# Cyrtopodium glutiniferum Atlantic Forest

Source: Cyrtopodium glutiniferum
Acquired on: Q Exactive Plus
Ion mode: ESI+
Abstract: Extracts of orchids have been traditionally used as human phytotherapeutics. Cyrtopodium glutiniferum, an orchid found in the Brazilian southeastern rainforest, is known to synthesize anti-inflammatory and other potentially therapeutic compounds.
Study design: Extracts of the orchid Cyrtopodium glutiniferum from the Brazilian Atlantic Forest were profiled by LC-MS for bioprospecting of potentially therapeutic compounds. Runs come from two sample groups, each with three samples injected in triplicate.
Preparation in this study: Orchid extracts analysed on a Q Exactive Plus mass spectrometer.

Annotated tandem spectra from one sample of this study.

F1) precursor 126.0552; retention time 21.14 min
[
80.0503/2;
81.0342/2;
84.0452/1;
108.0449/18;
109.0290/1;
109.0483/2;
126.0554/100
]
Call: The ion is C6H8NO2+. (p = 1.00)

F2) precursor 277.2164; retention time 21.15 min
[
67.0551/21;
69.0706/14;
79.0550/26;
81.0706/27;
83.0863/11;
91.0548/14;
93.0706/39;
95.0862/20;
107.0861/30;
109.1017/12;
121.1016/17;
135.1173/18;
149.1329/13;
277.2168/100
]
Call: The ion is C18H29O2+. (p = 1.00)

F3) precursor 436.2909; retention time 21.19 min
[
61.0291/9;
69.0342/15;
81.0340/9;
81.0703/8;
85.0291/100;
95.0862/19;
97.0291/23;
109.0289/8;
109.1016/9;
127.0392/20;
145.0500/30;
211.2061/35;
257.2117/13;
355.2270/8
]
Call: Ion C21H42NO8+, likely [M+NH4]+ of C21H38O8; structure open. (p = 0.93)

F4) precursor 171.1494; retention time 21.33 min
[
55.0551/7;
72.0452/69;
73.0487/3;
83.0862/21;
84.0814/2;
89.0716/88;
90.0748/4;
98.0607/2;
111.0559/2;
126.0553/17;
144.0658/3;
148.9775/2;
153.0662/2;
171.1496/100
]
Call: Ion C9H19N2O+, likely [M+H]+ of C9H18N2O; structure open. (p = 0.95).
Chance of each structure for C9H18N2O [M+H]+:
  3-Cyclohexyl-1,1-dimethylurea, CN(C)C(=O)NC1CCCCC1 20%
  other 80%

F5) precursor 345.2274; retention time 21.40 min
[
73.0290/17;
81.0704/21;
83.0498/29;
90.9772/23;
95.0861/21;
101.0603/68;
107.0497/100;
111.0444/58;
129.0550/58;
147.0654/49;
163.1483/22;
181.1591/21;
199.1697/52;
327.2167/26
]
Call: Ion C18H33O6+, likely [M+H]+ of C18H32O6; structure open. (p = 0.76).
Chance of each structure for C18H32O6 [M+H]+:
  O=C(O)CCCCCCCCCCCOC(=O)CCCCC(=O)O (in silico) 19%
  other 81%

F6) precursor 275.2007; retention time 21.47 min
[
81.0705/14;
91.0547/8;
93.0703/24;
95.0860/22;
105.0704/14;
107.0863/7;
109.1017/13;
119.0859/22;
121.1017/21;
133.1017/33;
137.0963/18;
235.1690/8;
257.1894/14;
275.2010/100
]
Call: The ion is C18H27O2+. Class: Fatty Acyls. (p = 1.00)

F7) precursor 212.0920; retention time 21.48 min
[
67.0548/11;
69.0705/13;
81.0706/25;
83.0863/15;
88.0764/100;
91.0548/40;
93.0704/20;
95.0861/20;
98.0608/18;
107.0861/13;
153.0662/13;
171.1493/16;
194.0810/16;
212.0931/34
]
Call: The ion is C10H14NO4+. (p = 0.99)

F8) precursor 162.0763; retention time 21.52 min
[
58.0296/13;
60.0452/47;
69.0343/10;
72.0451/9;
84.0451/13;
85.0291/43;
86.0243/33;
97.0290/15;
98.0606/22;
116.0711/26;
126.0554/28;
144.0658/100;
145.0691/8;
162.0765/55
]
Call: The ion is C6H12NO4+. (p = 1.00).
Chance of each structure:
  2-amino-3,4,5,6-tetrahydroxyhexanal, NC(C=O)C(O)C(O)C(O)CO as [M+H-H2O]+ 11%
  Glucosamine, NC1C(O)OC(CO)C(O)C1O as [M+H-H2O]+ 5%
  3-amino-2,3-dideoxy-scyllo-inosose, NC1CC(=O)C(O)C(O)C1O as [M+H]+ 3%
  other 81%

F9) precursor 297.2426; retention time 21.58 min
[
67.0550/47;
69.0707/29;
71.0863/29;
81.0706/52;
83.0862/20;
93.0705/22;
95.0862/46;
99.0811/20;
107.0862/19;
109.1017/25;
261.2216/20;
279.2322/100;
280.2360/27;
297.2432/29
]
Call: The ion is C18H33O3+. (p = 1.00)

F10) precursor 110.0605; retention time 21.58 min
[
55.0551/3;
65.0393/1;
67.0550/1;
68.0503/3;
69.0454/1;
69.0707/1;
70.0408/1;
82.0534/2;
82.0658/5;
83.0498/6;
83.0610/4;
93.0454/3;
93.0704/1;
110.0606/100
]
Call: The ion is C6H8NO+. (p = 0.95)

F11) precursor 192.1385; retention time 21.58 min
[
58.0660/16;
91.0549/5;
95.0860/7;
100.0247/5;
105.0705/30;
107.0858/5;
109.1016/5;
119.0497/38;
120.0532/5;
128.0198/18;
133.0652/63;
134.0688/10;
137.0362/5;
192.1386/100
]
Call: The ion is C12H18NO+. (p = 0.99)

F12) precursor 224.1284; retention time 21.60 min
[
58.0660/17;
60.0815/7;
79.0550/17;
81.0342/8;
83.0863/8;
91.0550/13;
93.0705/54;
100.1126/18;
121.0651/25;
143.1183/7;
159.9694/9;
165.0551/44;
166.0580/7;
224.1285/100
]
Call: The ion is C12H18NO3+. (p = 1.00)

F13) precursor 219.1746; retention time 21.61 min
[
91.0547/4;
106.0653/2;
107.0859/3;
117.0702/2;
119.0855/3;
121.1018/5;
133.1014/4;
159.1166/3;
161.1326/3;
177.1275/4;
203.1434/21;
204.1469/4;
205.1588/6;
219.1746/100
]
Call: The ion is C15H23O+. (p = 1.00).
Chance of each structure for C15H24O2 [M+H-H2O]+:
  3,5-Di-tert-butyl-4-hydroxybenzyl alcohol, CC(C)(C)c1cc(CO)cc(C(C)(C)C)c1O 27%
  2,6-di-tert-butyl-4-methoxyphenol, COc1cc(C(C)(C)C)c(O)c(C(C)(C)C)c1 16%
  2,5-Di-tert-butyl-4-methoxyphenol, COc1cc(C(C)(C)C)c(O)cc1C(C)(C)C 7%
  other 50%

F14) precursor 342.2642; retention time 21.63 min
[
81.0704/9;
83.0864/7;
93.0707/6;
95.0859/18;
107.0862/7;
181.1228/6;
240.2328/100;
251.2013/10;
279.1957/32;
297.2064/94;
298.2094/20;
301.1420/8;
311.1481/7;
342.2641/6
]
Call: The ion is C19H36NO4+. (p = 1.00)

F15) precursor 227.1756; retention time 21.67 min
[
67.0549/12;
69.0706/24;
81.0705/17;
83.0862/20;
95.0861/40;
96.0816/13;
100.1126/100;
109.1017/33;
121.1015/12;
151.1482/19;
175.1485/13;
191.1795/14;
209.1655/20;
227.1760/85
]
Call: The ion is C12H23N2O2+. (p = 0.97)

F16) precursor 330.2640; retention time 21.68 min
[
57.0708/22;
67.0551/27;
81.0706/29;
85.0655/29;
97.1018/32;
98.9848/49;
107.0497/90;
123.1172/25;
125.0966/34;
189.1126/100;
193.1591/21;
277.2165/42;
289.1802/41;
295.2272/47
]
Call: Ion C18H36NO4+, likely [M+NH4]+ of C18H32O4; structure open. (p = 0.98)

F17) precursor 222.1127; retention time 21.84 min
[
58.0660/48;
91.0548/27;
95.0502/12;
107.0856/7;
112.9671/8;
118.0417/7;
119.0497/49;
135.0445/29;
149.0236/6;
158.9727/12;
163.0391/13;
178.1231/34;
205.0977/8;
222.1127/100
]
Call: The ion is C12H16NO3+. (p = 1.00)

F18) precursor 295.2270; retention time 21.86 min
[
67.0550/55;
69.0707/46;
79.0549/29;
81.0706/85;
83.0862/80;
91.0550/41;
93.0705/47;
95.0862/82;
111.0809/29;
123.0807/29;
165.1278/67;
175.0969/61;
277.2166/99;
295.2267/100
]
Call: The ion is C18H31O3+. (p = 1.00)

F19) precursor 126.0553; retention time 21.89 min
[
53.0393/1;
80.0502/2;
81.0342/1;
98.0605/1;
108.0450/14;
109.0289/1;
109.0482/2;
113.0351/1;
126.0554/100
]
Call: The ion is C6H8NO2+. (p = 1.00)

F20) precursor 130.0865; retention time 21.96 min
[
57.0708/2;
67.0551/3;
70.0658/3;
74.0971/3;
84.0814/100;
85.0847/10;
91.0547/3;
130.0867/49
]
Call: Ion C6H12NO2+, likely [M+H]+ of C6H11NO2; structure open. (p = 0.90)

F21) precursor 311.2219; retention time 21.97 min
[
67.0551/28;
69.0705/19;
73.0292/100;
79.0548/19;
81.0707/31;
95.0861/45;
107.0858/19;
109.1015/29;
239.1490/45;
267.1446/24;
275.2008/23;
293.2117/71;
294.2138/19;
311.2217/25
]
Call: The ion is C18H31O4+. (p = 0.99)

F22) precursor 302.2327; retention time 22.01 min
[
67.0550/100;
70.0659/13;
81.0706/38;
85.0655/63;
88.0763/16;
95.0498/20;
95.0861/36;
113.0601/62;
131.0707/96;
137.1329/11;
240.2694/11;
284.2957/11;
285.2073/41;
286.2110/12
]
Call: Ion C16H32NO4+, likely [M+NH4]+ of C16H28O4; structure open. (p = 0.93)

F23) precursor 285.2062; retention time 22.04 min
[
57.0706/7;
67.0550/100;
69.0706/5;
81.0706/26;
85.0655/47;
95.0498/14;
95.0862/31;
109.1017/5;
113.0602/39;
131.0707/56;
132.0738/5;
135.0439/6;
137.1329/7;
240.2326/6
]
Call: The ion is C16H29O4+. (p = 0.99)

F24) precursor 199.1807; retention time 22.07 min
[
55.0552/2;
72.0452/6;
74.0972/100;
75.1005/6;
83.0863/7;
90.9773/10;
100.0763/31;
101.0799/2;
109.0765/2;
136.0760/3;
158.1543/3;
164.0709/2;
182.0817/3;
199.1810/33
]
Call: Ion C11H23N2O+, likely [M+H]+ of C11H22N2O; structure open. Class: Organic carbonic acids and derivatives. (p = 0.96).
Chance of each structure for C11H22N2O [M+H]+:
  3-cyclohexyl-1,1-diethylurea, CCN(CC)C(=O)NC1CCCCC1 17%
  3-(cyclopentylmethyl)-1,1-diethylurea, CCN(CC)C(=O)NCC1CCCC1 5%
  other 78%

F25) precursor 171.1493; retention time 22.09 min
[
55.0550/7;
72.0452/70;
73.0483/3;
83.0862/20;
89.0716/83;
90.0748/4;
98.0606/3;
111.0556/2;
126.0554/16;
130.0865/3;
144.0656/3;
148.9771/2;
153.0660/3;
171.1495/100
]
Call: Ion C9H19N2O+, likely [M+H]+ of C9H18N2O; structure open. (p = 0.95).
Chance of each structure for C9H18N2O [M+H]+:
  3-Cyclohexyl-1,1-dimethylurea, CN(C)C(=O)NC1CCCCC1 20%
  other 80%

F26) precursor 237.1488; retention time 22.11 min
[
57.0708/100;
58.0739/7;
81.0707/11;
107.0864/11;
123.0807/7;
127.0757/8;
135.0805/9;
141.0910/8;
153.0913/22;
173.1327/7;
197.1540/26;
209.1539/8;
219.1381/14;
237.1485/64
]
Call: The ion is C14H21O3+. (p = 0.99)

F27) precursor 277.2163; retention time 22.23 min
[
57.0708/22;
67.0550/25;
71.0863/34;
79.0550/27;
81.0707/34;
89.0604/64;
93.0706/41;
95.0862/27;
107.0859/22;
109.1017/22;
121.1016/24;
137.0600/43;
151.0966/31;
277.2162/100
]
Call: The ion is C18H29O2+. (p = 1.00)

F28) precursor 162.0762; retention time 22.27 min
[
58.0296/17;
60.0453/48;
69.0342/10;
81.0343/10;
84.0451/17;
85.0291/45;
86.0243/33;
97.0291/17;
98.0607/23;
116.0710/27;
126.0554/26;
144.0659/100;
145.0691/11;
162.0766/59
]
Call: The ion is C6H12NO4+. (p = 1.00).
Chance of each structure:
  2-amino-3,4,5,6-tetrahydroxyhexanal, NC(C=O)C(O)C(O)C(O)CO as [M+H-H2O]+ 11%
  Glucosamine, NC1C(O)OC(CO)C(O)C1O as [M+H-H2O]+ 5%
  3-amino-2,3-dideoxy-scyllo-inosose, NC1CC(=O)C(O)C(O)C1O as [M+H]+ 3%
  other 81%

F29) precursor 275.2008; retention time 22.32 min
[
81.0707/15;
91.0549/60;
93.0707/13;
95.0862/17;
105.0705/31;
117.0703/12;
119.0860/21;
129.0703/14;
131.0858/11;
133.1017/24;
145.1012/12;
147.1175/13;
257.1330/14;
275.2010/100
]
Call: The ion is C18H27O2+. Class: Fatty Acyls. (p = 1.00)

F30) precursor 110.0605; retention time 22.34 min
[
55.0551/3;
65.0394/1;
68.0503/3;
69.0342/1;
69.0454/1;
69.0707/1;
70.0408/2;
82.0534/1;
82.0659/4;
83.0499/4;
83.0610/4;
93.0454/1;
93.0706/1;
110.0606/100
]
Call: The ion is C6H8NO+. (p = 0.95)

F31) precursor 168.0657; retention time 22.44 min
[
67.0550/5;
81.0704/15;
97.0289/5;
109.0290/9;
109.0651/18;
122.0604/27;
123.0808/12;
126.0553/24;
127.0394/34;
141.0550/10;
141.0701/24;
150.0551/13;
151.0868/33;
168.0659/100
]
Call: The ion is C8H10NO3+. (p = 1.00)

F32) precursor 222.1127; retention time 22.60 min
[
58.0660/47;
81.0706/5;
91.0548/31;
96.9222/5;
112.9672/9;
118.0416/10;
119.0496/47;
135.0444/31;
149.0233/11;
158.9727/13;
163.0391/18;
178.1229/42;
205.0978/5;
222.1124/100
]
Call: The ion is C12H16NO3+. (p = 1.00)

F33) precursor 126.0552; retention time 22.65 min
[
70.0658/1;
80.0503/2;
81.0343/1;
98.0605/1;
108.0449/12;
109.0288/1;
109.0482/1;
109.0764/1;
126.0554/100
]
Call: The ion is C6H8NO2+. (p = 1.00)
